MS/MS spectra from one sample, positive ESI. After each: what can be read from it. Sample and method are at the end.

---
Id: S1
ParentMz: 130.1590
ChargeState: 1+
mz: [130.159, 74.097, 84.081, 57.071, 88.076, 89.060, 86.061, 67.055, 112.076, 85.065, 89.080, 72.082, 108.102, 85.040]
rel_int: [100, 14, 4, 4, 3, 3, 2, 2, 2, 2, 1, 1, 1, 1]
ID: Ion formula C8H20N+; adduct and structure open. Likely class: Organonitrogen compounds. Retention time: 21.2 min. CE 35.
Peak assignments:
  57.071 = C4H9+
  72.082 = C4H10N+
  74.097 = C4H12N+
  130.159 = C8H20N+ (precursor)

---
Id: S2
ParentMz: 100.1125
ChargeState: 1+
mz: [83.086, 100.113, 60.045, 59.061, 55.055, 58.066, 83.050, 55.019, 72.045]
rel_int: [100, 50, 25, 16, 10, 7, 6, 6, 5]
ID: Ion formula C6H14N+; adduct and structure open. Likely class: Organonitrogen compounds. Retention time: 21.0 min. CE 35.
Peak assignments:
  55.055 = C4H7+
  58.066 = C3H8N+
  83.086 = C6H11+
  100.113 = C6H14N+ (precursor)

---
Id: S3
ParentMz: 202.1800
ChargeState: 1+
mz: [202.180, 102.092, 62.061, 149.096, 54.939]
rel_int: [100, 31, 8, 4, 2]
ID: Ion formula C11H24NO2+; adduct and structure open. Retention time: 19.2 min. CE 35.
Peak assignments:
  62.061 = C2H8NO+
  102.092 = C5H12NO+
  202.180 = C11H24NO2+ (precursor)

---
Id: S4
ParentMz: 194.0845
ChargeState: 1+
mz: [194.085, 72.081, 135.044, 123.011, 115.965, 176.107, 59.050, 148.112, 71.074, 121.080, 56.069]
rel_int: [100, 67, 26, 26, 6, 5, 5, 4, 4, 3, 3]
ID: Ion formula C7H16NO3S+; adduct and structure open. This ion alone may not settle the call. Retention time: 20.4 min. CE 35.
Peak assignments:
  59.050 = C3H7O+
  72.081 = C4H10N+
  123.011 = C3H7O3S+
  194.085 = C7H16NO3S+ (precursor)

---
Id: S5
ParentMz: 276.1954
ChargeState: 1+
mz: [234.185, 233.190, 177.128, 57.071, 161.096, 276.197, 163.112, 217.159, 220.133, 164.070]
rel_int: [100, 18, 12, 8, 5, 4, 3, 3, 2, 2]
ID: Ion formula C17H26NO2+; adduct and structure open. Retention time: 22.9 min. CE 35.
Peak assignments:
  57.071 = C4H9+
  161.096 = C11H13O+
  177.128 = C12H17O+
  233.190 = C16H25O+
  234.185 = C15H24NO+
  276.197 = C17H26NO2+ (precursor)

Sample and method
Sample metadata: blank or medium control
MassIVE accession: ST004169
